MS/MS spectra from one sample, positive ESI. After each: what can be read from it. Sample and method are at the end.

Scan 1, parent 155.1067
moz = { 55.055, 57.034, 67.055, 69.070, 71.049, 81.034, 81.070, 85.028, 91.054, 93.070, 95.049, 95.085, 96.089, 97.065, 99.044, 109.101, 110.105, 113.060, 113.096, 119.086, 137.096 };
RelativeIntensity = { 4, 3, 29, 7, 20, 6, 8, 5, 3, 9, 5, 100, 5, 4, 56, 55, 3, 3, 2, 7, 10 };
ann = ["", "", "C5H7+ loss of C4H8O2", "C5H9+ loss of C4H6O2", "C4H7O+ loss of C5H8O", "C5H5O+ loss of C4H10O", "C6H9+ loss of C3H6O2", "C4H5O2+ loss of C5H10", "", "C7H9+ loss of C2H6O2", "C6H7O+ loss of C3H8O", "C7H11+ loss of C2H4O2", "", "C6H9O+ loss of C3H6O", "C5H7O2+ loss of C4H8", "C8H13+ loss of CH2O2", "", "", "", "C9H11+ loss of 2 H2O", "C9H13O+ loss of H2O"]
-> Composition C9H15O2+; not identified further. RT 1.6 min.

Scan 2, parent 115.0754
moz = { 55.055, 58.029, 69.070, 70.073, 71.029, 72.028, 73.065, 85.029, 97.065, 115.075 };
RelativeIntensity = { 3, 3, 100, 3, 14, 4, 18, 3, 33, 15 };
ann = ["", "", "C5H9+ loss of CH2O2", "", "", "", "C4H9O+ loss of C2H2O", "", "C6H9O+ loss of H2O", "C6H11O2+ (precursor)"]
-> Composition C6H11O2+; not identified further. Likely class: Lactones. RT 1.6 min.

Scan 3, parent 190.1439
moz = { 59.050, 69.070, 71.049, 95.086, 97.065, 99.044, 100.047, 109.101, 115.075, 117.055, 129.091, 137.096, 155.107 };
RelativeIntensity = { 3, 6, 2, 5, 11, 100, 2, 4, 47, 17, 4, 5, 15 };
ann = ["", "C5H9+", "", "C7H11+ loss of C2H9NO3", "C6H9O+ loss of C3H11NO2", "C5H7O2+ loss of C4H13NO", "", "C8H13+ loss of CH7NO3", "C6H11O2+ loss of C3H9NO", "C5H9O3+ loss of C4H11N", "", "C9H13O+ loss of 2 H2O + NH3", "C9H15O2+ loss of H2O + NH3"]
-> Composition C9H20NO3+; not identified further. RT 1.6 min.

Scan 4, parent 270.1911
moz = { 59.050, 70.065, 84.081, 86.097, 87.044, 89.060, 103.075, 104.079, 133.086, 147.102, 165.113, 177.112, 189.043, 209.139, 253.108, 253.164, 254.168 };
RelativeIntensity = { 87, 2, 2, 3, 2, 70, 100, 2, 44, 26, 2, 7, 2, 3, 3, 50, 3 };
ann = ["C3H7O+", "", "", "", "", "C4H9O2+", "C5H11O2+", "", "C6H13O3+", "C7H15O3+", "", "C8H17O4+ loss of C3H11NO2", "", "", "", "C11H25O6+ loss of NH3", ""]
-> C11H24O6, seen as [M+NH4]+; assigned to 2,5,8,11,14-Pentaoxahexadecan-16-ol, COCCOCCOCCOCCOCCO. Likely class: Organooxygen compounds. RT 1.6 min.
Ranked candidates for C11H24O6 [M+NH4]+: 2,5,8,11,14-Pentaoxahexadecan-16-ol, COCCOCCOCCOCCOCCO 91% | something else 9%

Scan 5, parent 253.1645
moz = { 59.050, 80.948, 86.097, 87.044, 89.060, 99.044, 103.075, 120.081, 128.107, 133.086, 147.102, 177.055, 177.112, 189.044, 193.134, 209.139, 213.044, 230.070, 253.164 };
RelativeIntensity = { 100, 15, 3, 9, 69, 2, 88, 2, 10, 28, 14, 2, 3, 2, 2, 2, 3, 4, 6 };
ann = ["C3H7O+", "", "", "C4H7O2+", "C4H9O2+", "", "C5H11O2+", "", "", "C6H13O3+", "C7H15O3+", "", "C8H17O4+ loss of C3H8O2", "", "", "", "", "", "C11H25O6+ (precursor)"]
-> Formula C11H24O6, ion [M+H]+. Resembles 2,5,8,11,14-Pentaoxahexadecan-16-ol (COCCOCCOCCOCCOCCO) but not peak for peak; possibly an isomer. Possibly an in-source product of scan 4. RT 1.6 min.

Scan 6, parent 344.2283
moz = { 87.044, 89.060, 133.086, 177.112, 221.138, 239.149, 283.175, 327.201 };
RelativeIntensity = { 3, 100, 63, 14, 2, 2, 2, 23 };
ann = ["", "C4H9O2+", "C6H13O3+", "C8H17O4+", "", "", "", "C14H31O8+ loss of NH3"]
-> C14H30O8, seen as [M+NH4]+; assigned to heptaethylene glycol, OCCOCCOCCOCCOCCOCCOCCO. RT 1.7 min.
Ranked candidates for C14H30O8 [M+NH4]+: heptaethylene glycol, OCCOCCOCCOCCOCCOCCOCCO 96% | something else 4%

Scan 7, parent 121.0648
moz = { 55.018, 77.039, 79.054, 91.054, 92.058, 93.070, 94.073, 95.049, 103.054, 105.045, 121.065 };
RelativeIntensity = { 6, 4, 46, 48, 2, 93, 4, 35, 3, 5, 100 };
ann = ["C3H3O+ loss of C5H6", "C6H5+ loss of C2H4O", "C6H7+ loss of C2H2O", "C7H7+ loss of CH2O", "", "C7H9+ loss of CO", "", "C6H7O+ loss of C2H2", "", "", "C8H9O+ (precursor)"]
-> Composition C8H9O+; not identified further. Likely class: Benzene and substituted derivatives. RT 1.7 min.

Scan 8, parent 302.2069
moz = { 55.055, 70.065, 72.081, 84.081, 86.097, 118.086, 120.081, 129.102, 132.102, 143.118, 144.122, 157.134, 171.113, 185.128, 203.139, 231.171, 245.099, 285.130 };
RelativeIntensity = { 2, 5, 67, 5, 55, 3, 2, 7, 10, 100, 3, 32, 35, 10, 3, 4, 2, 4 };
ann = ["", "C4H8N+", "C4H10N+", "C5H10N+", "C5H12N+", "", "", "C6H13N2O+", "C6H14NO2+", "C7H15N2O+", "", "C8H17N2O+", "C8H15N2O2+", "C9H17N2O2+", "", "", "", ""]
-> Likely formula C14H27N3O4 ([M+H]+, ion C14H28N3O4+). RT 1.7 min.
Ranked candidates for C14H27N3O4 [M+H]+: Ala-Val-Ile, CCC(C)C(NC(=O)C(NC(=O)C(C)N)C(C)C)C(=O)O 18% | Ala-Val-Leu, CC(C)CC(NC(=O)C(NC(=O)C(C)N)C(C)C)C(=O)O 12% | something else 70%

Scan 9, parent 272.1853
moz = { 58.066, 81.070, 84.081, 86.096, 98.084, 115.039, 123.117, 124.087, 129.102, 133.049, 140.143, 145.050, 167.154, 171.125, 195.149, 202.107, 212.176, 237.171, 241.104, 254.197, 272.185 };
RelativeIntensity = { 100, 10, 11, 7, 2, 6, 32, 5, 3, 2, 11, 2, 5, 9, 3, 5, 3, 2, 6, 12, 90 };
ann = ["C3H8N+", "C6H9+", "C5H10N+", "C5H12N+", "", "C5H7O3+", "C9H15+", "", "", "", "C9H18N+", "", "", "", "", "C9H16NO4+ loss of C5H10", "", "", "", "", "C14H26NO4+ (precursor)"]
-> Likely formula C14H25NO4 ([M+H]+, ion C14H26NO4+). RT 1.7 min.
Ranked candidates for C14H25NO4 [M+H]+: COC(=O)CCC(=O)OC1CC(C)(C)NC(C)(C)C1 25% | CC1(C)CC(OC(=O)CCCC(=O)O)CC(C)(C)N1 23% | CC(CC(=O)OC1CC(C)(C)NC(C)(C)C1)C(=O)O 4% | something else 48%

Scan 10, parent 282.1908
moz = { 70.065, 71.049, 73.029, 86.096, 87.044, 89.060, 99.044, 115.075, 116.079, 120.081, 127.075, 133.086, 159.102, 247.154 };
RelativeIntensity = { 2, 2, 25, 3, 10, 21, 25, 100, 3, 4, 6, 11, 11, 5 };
ann = ["", "", "C3H5O2+", "", "C4H7O2+", "C4H9O2+", "C5H7O2+", "C6H11O2+", "", "", "C7H11O2+", "C6H13O3+", "", "C12H23O5+ loss of H2O + NH3"]
-> Likely formula C12H24O6 ([M+NH4]+, ion C12H28NO6+). RT 1.8 min.

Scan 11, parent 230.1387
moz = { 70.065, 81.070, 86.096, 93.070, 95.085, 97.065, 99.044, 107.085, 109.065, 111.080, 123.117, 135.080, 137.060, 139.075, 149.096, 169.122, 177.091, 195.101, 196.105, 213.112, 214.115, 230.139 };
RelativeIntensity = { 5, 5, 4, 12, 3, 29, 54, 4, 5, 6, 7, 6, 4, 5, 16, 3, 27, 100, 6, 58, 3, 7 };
ann = ["", "C6H9+", "", "C7H9+", "", "C6H9O+", "C5H7O2+", "", "C7H9O+", "C7H11O+", "C9H15+", "C9H11O+ loss of C2H9NO3", "C8H9O2+ loss of C3H11NO2", "C8H11O2+ loss of C3H9NO2", "C10H13O+ loss of CH7NO3", "", "C11H13O2+ loss of 2 H2O + NH3", "C11H15O3+ loss of H2O + NH3", "", "C11H17O4+ loss of NH3", "", "C11H20NO4+ (precursor)"]
-> Composition C11H20NO4+; not identified further. Likely class: Lactones. RT 1.9 min.

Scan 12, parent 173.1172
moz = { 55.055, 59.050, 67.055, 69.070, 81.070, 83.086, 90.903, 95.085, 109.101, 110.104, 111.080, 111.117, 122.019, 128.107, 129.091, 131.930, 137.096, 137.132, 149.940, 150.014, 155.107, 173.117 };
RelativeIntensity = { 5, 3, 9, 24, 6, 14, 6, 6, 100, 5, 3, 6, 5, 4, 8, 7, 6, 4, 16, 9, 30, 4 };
ann = ["C4H7+", "", "C5H7+", "C5H9+", "C6H9+ loss of C3H8O3", "C6H11+ loss of C3H6O3", "", "C7H11+ loss of C2H6O3", "C8H13+ loss of CH2O2 + H2O", "", "", "C8H15+ loss of CH2O3", "", "", "C7H13O2+ loss of C2H4O", "", "C9H13O+ loss of 2 H2O", "", "", "", "C9H15O2+ loss of H2O", "C9H17O3+ (precursor)"]
-> Composition C9H17O3+; not identified further. RT 1.9 min.

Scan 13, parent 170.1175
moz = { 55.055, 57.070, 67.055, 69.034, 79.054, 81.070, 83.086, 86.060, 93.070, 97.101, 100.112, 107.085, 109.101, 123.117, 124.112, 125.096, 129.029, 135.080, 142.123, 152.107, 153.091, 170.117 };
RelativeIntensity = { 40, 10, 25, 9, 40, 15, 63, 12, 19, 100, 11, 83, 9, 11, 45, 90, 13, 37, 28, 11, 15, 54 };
ann = ["C4H7+", "", "C5H7+", "C4H5O+", "C6H7+ loss of C3H9NO2", "C6H9+ loss of C3H7NO2", "C6H11+ loss of C3H5NO2", "", "C7H9+ loss of C2H7NO2", "C7H13+ loss of C2H3NO2", "C6H14N+ loss of C3H2O2", "C8H11+ loss of CH5NO2", "", "", "C8H14N+ loss of CH2O2", "C8H13O+ loss of CH3NO", "", "C9H11O+ loss of H2O + NH3", "", "C9H14NO+ loss of H2O", "C9H13O2+ loss of NH3", "C9H16NO2+ (precursor)"]
-> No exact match. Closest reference: Azelaic acid, O=C(O)CCCCCCCC(=O)O ([M+H-H2O]+ 171.1016), shifted by -0.9840 (+HN -O). (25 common, 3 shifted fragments) Ion formula C9H16NO2+. The link is tentative. RT 1.9 min.

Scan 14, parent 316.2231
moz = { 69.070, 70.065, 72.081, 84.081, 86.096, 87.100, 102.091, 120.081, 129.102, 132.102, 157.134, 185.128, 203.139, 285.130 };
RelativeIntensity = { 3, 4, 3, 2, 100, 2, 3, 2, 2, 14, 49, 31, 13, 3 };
ann = ["", "", "", "", "C5H12N+", "", "", "", "", "C6H14NO2+", "C8H17N2O+", "C9H17N2O2+", "C9H19N2O3+", ""]
-> Likely formula C15H29N3O4 ([M+H]+, ion C15H30N3O4+). RT 2.0 min.
Ranked candidates for C15H29N3O4 [M+H]+: Ala-Ile-Ile, CCC(C)C(NC(=O)C(NC(=O)C(C)N)C(C)CC)C(=O)O 8% | Ala-Ile-Leu, CCC(C)C(NC(=O)C(C)N)C(=O)NC(CC(C)C)C(=O)O 6% | Ala-Leu-Ile, CCC(C)C(NC(=O)C(CC(C)C)NC(=O)C(C)N)C(=O)O 5% | Ala-Leu-Leu, CC(C)CC(NC(=O)C(CC(C)C)NC(=O)C(C)N)C(=O)O 3% | something else 78%

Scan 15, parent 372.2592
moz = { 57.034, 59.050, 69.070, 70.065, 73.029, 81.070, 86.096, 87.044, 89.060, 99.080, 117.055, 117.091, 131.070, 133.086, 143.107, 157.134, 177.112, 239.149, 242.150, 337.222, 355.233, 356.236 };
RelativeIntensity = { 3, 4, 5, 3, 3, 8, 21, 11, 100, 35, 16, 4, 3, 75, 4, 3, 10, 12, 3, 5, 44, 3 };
ann = ["", "", "C5H9+", "", "", "C6H9+", "", "C4H7O2+", "C4H9O2+", "C6H11O+", "C5H9O3+", "", "", "C6H13O3+", "C8H15O2+", "", "C8H17O4+", "C10H23O6+", "", "C16H33O7+ loss of H2O + NH3", "C16H35O8+ loss of NH3", ""]
-> Composition C16H38NO8+; not identified further. RT 2.0 min.

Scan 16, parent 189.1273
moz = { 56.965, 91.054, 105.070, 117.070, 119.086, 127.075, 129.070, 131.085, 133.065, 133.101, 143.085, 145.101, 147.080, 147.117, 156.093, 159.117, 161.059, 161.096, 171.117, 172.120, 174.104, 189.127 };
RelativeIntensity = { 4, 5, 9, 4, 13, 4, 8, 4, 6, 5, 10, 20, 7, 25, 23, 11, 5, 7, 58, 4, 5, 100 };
ann = ["", "C7H7+ loss of C6H10O", "C8H9+ loss of C5H8O", "C9H9+ loss of C4H8O", "C9H11+ loss of C4H6O", "", "C10H9+ loss of C3H8O", "C10H11+ loss of C3H6O", "C9H9O+ loss of C4H8", "C10H13+ loss of C3H4O", "C11H11+ loss of C2H6O", "C11H13+ loss of C2H4O", "C10H11O+ loss of C3H6", "C11H15+ loss of C2H2O", "C12H12+•", "C12H15+ loss of CH2O", "", "C11H13O+ loss of C2H4", "C13H15+ loss of H2O", "", "", "C13H17O+ (precursor)"]
-> Composition C13H17O+; not identified further. RT 2.0 min.

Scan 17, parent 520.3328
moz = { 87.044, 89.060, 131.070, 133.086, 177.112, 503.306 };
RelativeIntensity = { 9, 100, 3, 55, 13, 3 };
ann = ["C4H7O2+", "C4H9O2+", "C6H11O3+", "C6H13O3+", "C8H17O4+", "C22H47O12+ loss of NH3"]
-> Level 2: undecaethylene glycol | C22H46O12 | [M+NH4]+ | OCCOCCOCCOCCOCCOCCOCCOCCOCCOCCOCCO A positional isomer or stereoisomer could give the same spectrum. RT 2.0 min.

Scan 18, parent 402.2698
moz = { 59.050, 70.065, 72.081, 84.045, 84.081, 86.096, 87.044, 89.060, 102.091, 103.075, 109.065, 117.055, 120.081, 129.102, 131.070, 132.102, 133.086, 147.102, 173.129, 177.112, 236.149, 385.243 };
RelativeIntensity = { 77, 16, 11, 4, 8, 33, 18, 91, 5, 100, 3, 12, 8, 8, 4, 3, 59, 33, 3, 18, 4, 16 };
ann = ["C3H7O+", "", "", "", "", "", "C4H7O2+", "C4H9O2+", "", "C5H11O2+", "", "C5H9O3+", "", "", "", "", "C6H13O3+", "C7H15O3+", "", "C8H17O4+", "", "C17H37O9+ loss of NH3"]
-> Composition C17H40NO9+; not identified further. Likely class: Organooxygen compounds. RT 2.0 min.

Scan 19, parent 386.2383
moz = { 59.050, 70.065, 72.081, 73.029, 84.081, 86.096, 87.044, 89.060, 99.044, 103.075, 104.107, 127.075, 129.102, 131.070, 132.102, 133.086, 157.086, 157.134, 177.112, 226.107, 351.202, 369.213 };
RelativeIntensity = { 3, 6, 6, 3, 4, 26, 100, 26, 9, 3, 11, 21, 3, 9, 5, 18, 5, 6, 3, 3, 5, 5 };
ann = ["", "", "", "", "", "", "C4H7O2+", "C4H9O2+", "C5H7O2+", "", "", "C7H11O2+", "", "C6H11O3+", "", "C6H13O3+", "C8H13O3+", "", "", "", "C16H31O8+ loss of H2O + NH3", "C16H33O9+ loss of NH3"]
-> Composition C16H36NO9+; not identified further. RT 2.0 min.

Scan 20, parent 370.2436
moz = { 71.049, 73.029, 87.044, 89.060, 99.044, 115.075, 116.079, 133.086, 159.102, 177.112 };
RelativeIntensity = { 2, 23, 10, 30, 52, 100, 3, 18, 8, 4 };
ann = ["", "C3H5O2+", "C4H7O2+", "C4H9O2+", "C5H7O2+", "C6H11O2+", "", "C6H13O3+", "C8H15O3+", "C8H17O4+"]
-> Likely formula C16H32O8 ([M+NH4]+, ion C16H36NO8+). RT 2.1 min.

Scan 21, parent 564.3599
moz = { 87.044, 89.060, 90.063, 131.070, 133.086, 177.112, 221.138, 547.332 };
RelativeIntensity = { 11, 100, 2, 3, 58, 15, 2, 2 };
ann = ["C4H7O2+", "C4H9O2+", "", "C6H11O3+", "C6H13O3+", "C8H17O4+", "C10H21O5+", "C24H51O13+ loss of NH3"]
-> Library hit: dodecaethylene glycol; C24H50O13; [M+NH4]+; OCCOCCOCCOCCOCCOCCOCCOCCOCCOCCOCCOCCO. (Organooxygen compounds). RT 2.1 min.

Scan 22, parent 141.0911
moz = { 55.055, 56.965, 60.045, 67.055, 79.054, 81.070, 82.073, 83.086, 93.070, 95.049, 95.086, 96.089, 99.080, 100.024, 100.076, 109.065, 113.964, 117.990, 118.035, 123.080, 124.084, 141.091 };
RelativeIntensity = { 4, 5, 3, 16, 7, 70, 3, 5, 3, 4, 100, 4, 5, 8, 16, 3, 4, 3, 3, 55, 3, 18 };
ann = ["", "", "", "C5H7+ loss of C3H6O2", "C6H7+ loss of C2H6O2", "C6H9+ loss of C2H4O2", "", "C6H11+ loss of C2H2O2", "", "", "C7H11+ loss of CH2O2", "", "C6H11O+ loss of C2H2O", "", "", "", "", "", "", "C8H11O+ loss of H2O", "", "C8H13O2+ (precursor)"]
-> Composition C8H13O2+; not identified further. RT 2.1 min.

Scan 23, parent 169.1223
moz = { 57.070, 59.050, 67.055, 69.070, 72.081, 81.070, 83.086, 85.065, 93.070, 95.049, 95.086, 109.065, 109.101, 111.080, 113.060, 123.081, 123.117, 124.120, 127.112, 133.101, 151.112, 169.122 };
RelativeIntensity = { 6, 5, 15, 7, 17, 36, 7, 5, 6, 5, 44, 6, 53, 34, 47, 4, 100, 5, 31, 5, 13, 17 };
ann = ["C4H9+", "C3H7O+", "C5H7+", "C5H9+", "", "C6H9+ loss of C4H8O2", "C6H11+ loss of C4H6O2", "C5H9O+ loss of C5H8O", "C7H9+ loss of C3H8O2", "C6H7O+ loss of C4H10O", "C7H11+ loss of C3H6O2", "C7H9O+ loss of C3H8O", "C8H13+ loss of C2H4O2", "C7H11O+ loss of C3H6O", "C6H9O2+ loss of C4H8", "C8H11O+ loss of C2H6O", "C9H15+ loss of CH2O2", "", "C8H15O+ loss of C2H2O", "C10H13+ loss of 2 H2O", "C10H15O+ loss of H2O", "C10H17O2+ (precursor)"]
-> Composition C10H17O2+; not identified further. RT 2.1 min.

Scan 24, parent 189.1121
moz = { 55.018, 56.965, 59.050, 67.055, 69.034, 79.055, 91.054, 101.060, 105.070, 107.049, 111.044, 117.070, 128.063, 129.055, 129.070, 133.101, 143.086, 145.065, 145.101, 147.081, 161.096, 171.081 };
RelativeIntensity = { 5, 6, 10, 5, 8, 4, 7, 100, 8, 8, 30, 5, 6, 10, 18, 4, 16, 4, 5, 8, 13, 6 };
ann = ["C3H3O+", "", "C3H7O+", "C5H7+", "C4H5O+", "C6H7+", "C7H7+ loss of C2H10O4", "C5H9O2+ loss of C4H8O2", "C8H9+ loss of CH8O4", "C7H7O+ loss of C2H10O3", "C6H7O2+ loss of C3H10O2", "C9H9+ loss of H8O4", "", "C6H9O3+ loss of C3H8O", "", "", "", "", "", "", "", ""]
-> Composition C9H17O4+; not identified further. May be an in-source fragment. RT 2.1 min.

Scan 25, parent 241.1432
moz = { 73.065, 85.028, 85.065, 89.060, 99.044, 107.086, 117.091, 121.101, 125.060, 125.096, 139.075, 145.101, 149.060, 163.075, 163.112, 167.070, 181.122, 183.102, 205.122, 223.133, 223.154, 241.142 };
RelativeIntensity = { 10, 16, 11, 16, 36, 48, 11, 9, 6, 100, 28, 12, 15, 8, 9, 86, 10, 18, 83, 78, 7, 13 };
ann = ["C4H9O+", "C4H5O2+", "C5H9O+", "C4H9O2+", "C5H7O2+", "C8H11+", "C6H13O2+", "C9H13+", "C7H9O2+", "C8H13O+", "C8H11O2+", "C11H13+ loss of C2H8O4", "", "C10H11O2+ loss of C3H10O2", "C11H15O+ loss of C2H6O3", "C9H11O3+ loss of C4H10O", "C11H17O2+ loss of C2H4O2", "C10H15O3+ loss of C3H6O", "C13H17O2+ loss of 2 H2O", "C13H19O3+ loss of H2O", "", "C13H21O4+ (precursor)"]
-> Composition C13H21O4+; not identified further. May be an in-source fragment. RT 2.1 min.

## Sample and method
Source given for the study: environmental samples
Instrument: Q Exactive
Preparation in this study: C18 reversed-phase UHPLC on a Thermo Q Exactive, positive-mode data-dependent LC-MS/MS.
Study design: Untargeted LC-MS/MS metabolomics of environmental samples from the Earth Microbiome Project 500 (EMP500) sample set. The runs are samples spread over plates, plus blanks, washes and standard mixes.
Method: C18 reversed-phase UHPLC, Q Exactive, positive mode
Study: EMP 500 Metabolomics
Repository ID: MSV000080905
